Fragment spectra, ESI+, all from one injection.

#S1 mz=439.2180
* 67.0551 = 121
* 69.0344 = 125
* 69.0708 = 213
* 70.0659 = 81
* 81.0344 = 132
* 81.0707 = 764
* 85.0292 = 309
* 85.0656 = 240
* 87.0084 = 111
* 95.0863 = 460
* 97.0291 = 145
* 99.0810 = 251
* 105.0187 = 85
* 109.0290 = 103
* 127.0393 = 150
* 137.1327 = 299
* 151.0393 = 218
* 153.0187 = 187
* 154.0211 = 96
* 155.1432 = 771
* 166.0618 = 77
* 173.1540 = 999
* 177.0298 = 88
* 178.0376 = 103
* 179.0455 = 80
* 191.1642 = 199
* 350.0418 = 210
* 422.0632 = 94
Assigned ions: 173.1540 C10H21O2+, 155.1432 C10H19O+, 137.1327 C10H17+, 95.0863 C7H11+, 85.0292 C4H5O2+, 81.0707 C6H9+. C19H35O11+; most likely C19H34O11 as [M+H]+. No structure assigned. (p = 0.95). Energy setting: 27.5.

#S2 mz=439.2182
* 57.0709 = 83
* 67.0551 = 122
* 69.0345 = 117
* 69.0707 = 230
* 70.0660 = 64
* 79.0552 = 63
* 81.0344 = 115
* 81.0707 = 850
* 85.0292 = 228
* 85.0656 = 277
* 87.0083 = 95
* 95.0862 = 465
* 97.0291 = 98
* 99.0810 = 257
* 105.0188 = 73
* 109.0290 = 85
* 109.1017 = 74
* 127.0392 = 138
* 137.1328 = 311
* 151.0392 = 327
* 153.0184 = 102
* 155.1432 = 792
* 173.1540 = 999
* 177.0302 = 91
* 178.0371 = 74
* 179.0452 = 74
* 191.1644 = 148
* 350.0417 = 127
Fragments: 173.1540 C10H21O2+, 155.1432 C10H19O+, 81.0707 C6H9+. C19H35O11+; most likely C19H34O11 as [M+H]+. No structure assigned. (p = 0.96). Energy setting: 27.5.

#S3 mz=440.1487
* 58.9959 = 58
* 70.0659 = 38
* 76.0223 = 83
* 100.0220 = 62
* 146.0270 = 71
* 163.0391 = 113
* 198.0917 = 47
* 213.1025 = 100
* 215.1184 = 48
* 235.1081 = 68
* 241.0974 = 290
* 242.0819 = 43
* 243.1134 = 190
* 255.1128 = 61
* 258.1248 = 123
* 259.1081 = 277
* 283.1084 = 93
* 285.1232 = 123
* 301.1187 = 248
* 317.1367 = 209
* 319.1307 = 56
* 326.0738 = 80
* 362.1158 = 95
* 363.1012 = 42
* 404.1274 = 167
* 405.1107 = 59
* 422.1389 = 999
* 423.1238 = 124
Main product ions: 422.1389 C19H24N3O6S+, 259.1081 C14H15N2O3+, 241.0974 C14H13N2O2+. C19H26N3O7S+; most likely C19H25N3O7S as [M+H]+. No structure assigned. (p = 0.81). Energy setting: 27.5.

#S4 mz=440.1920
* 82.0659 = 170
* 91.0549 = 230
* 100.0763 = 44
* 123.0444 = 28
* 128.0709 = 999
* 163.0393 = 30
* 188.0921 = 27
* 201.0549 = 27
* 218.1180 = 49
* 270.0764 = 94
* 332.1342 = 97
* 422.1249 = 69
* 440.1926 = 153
The ion is C21H30NO9+. (p = 0.99). Energy setting: 27.5.

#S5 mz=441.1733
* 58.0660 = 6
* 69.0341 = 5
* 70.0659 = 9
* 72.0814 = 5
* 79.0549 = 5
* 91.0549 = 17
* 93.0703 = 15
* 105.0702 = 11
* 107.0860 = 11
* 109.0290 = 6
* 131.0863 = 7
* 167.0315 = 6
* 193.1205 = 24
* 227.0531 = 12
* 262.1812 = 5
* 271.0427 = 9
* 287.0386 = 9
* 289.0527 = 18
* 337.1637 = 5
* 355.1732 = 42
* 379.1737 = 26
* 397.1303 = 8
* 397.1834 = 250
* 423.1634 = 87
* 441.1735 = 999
Main product ions: 423.1634 C19H28NaO9+, 397.1834 C18H30NaO8+. C19H30NaO10+; most likely C19H30O10 as [M+Na]+. No structure assigned. (p = 0.97). Energy setting: 27.5.
Possible structures for C19H30O10 [M+Na]+ (probability): CC(C)C1=CC(OC2OC(COC(=O)CC(=O)O)C(O)C(O)C2O)C(C)(O)CC1, p=12%; C=CC(C)(O)CCC=C(C)COC1OC(COC(=O)CC(=O)O)C(O)C(O)C1O (in silico), p=8%; not listed, p=80%

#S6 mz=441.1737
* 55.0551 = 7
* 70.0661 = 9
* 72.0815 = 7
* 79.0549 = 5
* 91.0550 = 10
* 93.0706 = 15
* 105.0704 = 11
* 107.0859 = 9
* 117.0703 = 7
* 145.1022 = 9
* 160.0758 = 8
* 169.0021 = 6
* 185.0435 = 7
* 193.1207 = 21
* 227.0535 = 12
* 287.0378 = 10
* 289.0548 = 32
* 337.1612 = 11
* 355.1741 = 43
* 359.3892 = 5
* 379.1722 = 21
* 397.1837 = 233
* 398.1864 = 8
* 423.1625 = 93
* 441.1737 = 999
Main product ions: 423.1625 C19H28NaO9+, 397.1837 C18H30NaO8+, 355.1741 C16H28NaO7+. C19H30NaO10+; most likely C19H30O10 as [M+Na]+. No structure assigned. (p = 0.97). Energy setting: 27.5.
Possible structures for C19H30O10 [M+Na]+ (probability): CC(C)C1=CC(OC2OC(COC(=O)CC(=O)O)C(O)C(O)C2O)C(C)(O)CC1, p=12%; C=CC(C)(O)CCC=C(C)COC1OC(COC(=O)CC(=O)O)C(O)C(O)C1O (in silico), p=8%; not listed, p=80%

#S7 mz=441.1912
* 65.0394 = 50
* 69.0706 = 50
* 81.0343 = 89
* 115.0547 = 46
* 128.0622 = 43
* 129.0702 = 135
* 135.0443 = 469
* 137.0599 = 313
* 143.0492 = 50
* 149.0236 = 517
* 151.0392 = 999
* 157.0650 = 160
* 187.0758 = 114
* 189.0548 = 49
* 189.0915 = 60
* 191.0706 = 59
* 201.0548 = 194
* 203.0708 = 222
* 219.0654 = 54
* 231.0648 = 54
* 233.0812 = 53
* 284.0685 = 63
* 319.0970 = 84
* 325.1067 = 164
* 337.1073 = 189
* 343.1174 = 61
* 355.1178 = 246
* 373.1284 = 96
Peaks explained: 151.0392 C8H7O3+, 149.0236 C8H5O3+, 137.0599 C8H9O2+, 135.0443 C8H7O2+. The ion is C25H29O7+. Class: Furanoid lignans. (p = 0.98). Energy setting: 27.5.

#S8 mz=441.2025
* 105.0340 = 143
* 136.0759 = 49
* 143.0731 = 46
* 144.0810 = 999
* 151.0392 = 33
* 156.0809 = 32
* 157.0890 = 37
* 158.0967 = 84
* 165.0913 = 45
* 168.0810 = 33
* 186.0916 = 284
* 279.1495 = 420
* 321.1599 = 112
Assigned ions: 279.1495 C18H19N2O+, 186.0916 C12H12NO+, 144.0810 C10H10N+, 105.0340 C7H5O+. Best formula C24H28N2O6 as [M+H]+; not identified further. Energy setting: 27.5.

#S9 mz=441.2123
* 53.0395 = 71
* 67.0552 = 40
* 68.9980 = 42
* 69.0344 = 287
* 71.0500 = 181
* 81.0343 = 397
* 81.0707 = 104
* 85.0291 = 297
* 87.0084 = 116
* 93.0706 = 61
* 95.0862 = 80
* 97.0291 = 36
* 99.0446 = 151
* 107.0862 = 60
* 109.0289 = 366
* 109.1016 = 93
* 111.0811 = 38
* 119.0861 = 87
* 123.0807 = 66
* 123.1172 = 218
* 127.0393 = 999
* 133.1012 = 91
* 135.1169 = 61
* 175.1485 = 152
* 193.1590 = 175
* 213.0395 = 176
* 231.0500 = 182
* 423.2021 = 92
Assigned ions: 127.0393 C6H7O3+, 123.1172 C9H15+, 109.0289 C6H5O2+, 85.0291 C4H5O2+, 81.0343 C5H5O+, 69.0344 C4H5O+. The ion is C22H33O9+. (p = 0.98). Energy setting: 27.5.

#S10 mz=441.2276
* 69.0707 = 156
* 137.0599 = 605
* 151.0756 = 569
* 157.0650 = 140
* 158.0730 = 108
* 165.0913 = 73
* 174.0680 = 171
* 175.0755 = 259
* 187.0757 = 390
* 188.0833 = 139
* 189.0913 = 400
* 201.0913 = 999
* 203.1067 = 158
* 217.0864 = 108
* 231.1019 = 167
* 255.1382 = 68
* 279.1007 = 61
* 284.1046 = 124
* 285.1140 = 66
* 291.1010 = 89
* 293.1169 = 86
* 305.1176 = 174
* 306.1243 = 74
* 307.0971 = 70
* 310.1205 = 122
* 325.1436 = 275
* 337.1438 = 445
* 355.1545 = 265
Fragment formulas: 201.0913 C13H13O2+, 151.0756 C9H11O2+, 137.0599 C8H9O2+. The ion is C26H33O6+. (p = 1.00). Energy setting: 27.5.

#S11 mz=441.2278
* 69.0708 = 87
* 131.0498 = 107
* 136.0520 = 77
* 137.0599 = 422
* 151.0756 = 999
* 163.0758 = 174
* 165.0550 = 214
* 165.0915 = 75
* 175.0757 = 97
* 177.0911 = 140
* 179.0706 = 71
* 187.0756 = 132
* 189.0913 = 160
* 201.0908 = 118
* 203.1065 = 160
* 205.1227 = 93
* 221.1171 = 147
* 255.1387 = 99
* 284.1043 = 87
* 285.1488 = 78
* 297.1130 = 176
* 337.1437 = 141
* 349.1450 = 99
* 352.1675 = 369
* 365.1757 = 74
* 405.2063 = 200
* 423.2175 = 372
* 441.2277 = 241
Main product ions: 151.0756 C9H11O2+, 137.0599 C8H9O2+. The ion is C26H33O6+. Class: Furanoid lignans. (p = 1.00). Energy setting: 27.5.

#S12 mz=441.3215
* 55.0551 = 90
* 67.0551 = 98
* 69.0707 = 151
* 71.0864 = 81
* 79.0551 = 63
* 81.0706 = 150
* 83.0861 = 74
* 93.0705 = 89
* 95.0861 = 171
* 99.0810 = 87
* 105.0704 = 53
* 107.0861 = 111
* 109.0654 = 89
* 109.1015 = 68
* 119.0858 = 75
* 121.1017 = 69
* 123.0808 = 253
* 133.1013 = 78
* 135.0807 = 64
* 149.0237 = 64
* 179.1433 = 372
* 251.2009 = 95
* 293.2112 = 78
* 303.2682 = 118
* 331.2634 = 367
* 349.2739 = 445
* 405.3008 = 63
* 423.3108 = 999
Main product ions: 423.3108 C25H43O5+, 349.2739 C22H37O3+, 331.2634 C22H35O2+, 179.1433 C12H19O+, 123.0808 C8H11O+, 95.0861 C7H11+. C25H45O6+; most likely C25H44O6 as [M+H]+. No structure assigned. (p = 0.94). Energy setting: 27.5.
Possible structures for C25H44O6 [M+H]+ (probability): 2,3-dihydroxypropyl (Z)-9,10-diacetyloctadec-9-enoate, CCCCCCCCC(C(C)=O)=C(CCCCCCCC(=O)OCC(O)CO)C(C)=O, p=11%; not listed, p=89%

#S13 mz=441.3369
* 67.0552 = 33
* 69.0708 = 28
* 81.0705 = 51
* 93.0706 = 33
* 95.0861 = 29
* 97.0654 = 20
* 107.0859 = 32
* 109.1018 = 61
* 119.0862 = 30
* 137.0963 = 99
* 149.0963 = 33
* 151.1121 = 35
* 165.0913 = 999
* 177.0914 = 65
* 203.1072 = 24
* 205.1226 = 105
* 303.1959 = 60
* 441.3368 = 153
Peaks explained: 303.1959 C19H27O3+, 205.1226 C13H17O2+, 177.0914 C11H13O2+, 165.0913 C10H13O2+, 137.0963 C9H13O+, 109.1018 C8H13+. The ion is C29H45O3+. Class: Prenol lipids. (p = 1.00). Energy setting: 27.5.

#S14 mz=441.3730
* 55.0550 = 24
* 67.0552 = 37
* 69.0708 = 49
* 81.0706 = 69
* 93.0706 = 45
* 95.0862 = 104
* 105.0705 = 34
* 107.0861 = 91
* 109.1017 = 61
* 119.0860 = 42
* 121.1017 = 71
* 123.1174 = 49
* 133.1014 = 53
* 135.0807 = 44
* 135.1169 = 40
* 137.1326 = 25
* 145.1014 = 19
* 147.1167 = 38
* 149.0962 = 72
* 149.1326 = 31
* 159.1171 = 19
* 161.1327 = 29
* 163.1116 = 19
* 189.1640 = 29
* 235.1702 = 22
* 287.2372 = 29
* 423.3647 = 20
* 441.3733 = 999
Fragment formulas: 149.0962 C10H13O+, 121.1017 C9H13+, 107.0861 C8H11+, 95.0862 C7H11+. C30H49O2+; most likely C30H48O2 as [M+H]+. No structure assigned. Class: Prenol lipids. (p = 0.81). Energy setting: 27.5.
Possible structures for C30H48O2 [M+H]+ (probability): allobetulone, CC1(C)CCC23CCC4(C)C(CCC5C6(C)CCC(=O)C(C)(C)C6CCC54C)C2C1OC3, p=8%; Canophyllal, CC1C(=O)CCC2C1(C)CCC1C2(C)CCC2(C)C3CC(C)(C)CCC3(C=O)CCC12C, p=6%; not listed, p=86%

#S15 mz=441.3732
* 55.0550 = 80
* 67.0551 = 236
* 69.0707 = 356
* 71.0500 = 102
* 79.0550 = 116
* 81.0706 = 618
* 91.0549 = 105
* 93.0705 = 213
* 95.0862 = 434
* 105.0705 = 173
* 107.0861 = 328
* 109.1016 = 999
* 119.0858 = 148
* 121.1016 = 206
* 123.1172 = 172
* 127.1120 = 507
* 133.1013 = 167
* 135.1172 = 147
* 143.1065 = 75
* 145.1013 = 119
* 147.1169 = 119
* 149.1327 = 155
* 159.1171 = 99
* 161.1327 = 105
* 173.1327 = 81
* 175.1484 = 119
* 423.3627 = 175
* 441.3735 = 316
Peaks explained: 127.1120 C8H15O+, 109.1016 C8H13+, 81.0706 C6H9+. C30H49O2+; most likely C30H48O2 as [M+H]+. No structure assigned. Class: Prenol lipids. (p = 0.82). Energy setting: 27.5.
Possible structures for C30H48O2 [M+H]+ (probability): allobetulone, CC1(C)CCC23CCC4(C)C(CCC5C6(C)CCC(=O)C(C)(C)C6CCC54C)C2C1OC3, p=8%; Canophyllal, CC1C(=O)CCC2C1(C)CCC1C2(C)CCC2(C)C3CC(C)(C)CCC3(C=O)CCC12C, p=6%; not listed, p=86%

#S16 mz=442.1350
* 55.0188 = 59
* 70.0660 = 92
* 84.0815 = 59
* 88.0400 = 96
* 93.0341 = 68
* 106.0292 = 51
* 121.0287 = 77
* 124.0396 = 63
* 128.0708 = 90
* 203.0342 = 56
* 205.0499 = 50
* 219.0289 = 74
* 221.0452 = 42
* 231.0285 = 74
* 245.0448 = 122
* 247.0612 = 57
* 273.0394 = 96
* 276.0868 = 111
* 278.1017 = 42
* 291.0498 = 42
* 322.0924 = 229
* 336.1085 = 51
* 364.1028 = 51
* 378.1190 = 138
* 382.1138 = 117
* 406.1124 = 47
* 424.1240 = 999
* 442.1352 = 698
Peaks explained: 424.1240 C19H22NO10+, 378.1190 C18H20NO8+, 322.0924 C15H16NO7+. Ion formula probably C19H24NO11+. (p = 0.57). Energy setting: 27.5.

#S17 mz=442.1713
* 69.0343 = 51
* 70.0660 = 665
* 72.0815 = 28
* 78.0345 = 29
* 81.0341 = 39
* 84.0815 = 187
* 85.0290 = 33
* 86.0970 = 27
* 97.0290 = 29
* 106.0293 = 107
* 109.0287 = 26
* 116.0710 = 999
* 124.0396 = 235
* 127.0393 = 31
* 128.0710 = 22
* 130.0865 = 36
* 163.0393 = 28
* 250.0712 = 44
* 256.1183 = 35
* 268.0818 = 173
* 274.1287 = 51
Main product ions: 124.0396 C6H6NO2+, 116.0710 C5H10NO2+, 84.0815 C5H10N+, 70.0660 C4H8N+. C20H28NO10+; most likely C20H27NO10 as [M+H]+. No structure assigned. (p = 0.94). Energy setting: 27.5.

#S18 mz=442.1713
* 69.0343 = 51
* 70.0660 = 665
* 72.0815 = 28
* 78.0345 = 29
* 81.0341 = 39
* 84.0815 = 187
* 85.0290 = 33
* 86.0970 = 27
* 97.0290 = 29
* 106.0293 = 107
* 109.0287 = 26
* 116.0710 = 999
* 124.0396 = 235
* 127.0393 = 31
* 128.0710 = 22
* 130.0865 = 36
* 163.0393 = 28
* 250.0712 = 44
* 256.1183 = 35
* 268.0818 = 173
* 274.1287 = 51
Fragments: 268.0818 C12H14NO6+, 124.0396 C6H6NO2+, 116.0710 C5H10NO2+, 106.0293 C6H4NO+, 84.0815 C5H10N+, 70.0660 C4H8N+. C20H28NO10+; most likely C20H27NO10 as [M+H]+. No structure assigned. (p = 0.94). Energy setting: 27.5.

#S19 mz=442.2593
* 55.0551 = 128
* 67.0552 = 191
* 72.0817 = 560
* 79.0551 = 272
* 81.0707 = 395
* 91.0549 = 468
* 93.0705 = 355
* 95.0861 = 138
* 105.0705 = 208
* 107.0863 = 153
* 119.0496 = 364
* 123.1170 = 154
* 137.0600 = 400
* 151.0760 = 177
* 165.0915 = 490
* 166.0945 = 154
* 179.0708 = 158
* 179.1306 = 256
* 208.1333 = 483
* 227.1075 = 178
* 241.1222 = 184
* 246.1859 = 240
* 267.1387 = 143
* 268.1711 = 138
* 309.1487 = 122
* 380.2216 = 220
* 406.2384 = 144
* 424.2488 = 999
Assigned ions: 424.2488 C26H34NO4+, 165.0915 C10H13O2+, 72.0817 C4H10N+. The ion is C26H36NO5+. (p = 0.97). Energy setting: 27.5.

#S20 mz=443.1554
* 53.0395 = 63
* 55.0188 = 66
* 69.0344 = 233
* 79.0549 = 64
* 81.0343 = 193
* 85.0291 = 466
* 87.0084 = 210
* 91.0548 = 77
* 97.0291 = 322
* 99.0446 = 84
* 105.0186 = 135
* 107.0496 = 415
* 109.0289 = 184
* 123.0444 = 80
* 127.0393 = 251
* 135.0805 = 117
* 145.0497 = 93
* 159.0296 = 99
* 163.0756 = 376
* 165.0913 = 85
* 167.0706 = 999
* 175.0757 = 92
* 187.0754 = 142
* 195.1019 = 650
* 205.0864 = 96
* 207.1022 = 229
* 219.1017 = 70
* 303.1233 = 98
Fragments: 195.1019 C11H15O3+, 167.0706 C9H11O3+, 163.0756 C10H11O2+, 107.0496 C7H7O+, 97.0291 C5H5O2+, 85.0291 C4H5O2+. C20H27O11+; most likely C20H26O11 as [M+H]+. No structure assigned. (p = 0.95). Energy setting: 27.5.

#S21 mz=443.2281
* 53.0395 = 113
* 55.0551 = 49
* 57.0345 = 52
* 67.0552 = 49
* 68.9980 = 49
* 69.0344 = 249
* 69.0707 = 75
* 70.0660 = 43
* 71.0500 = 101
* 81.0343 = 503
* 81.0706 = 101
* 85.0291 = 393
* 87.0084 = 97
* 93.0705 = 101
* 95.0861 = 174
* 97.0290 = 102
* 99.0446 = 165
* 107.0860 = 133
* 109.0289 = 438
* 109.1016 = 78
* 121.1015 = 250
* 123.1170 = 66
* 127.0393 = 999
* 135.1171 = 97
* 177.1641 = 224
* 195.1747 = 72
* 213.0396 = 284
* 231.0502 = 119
Fragments: 127.0393 C6H7O3+, 109.0289 C6H5O2+, 85.0291 C4H5O2+, 81.0343 C5H5O+. The ion is C22H35O9+. (p = 0.95). Energy setting: 27.5.

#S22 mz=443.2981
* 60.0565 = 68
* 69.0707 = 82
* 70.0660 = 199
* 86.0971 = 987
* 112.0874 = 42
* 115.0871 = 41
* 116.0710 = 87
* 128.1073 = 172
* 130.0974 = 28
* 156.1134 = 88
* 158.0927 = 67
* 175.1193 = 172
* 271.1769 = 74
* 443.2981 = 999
Fragment formulas: 175.1193 C6H15N4O2+, 128.1073 C7H14NO+, 86.0971 C5H12N+, 70.0660 C4H8N+. C20H39N6O5+; most likely C20H38N6O5 as [M+H]+. No structure assigned. (p = 0.99). Energy setting: 27.5.
Possible structures for C20H38N6O5 [M+H]+ (probability): Leupeptin acid, CC(=O)NC(CC(C)C)C(=O)NC(CC(C)C)C(=O)NC(CCCN=C(N)N)C(=O)O, p=30%; not listed, p=70%

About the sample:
Species named by the depositors: Zanthoxylum armatum
Instrument: Q Exactive
Title: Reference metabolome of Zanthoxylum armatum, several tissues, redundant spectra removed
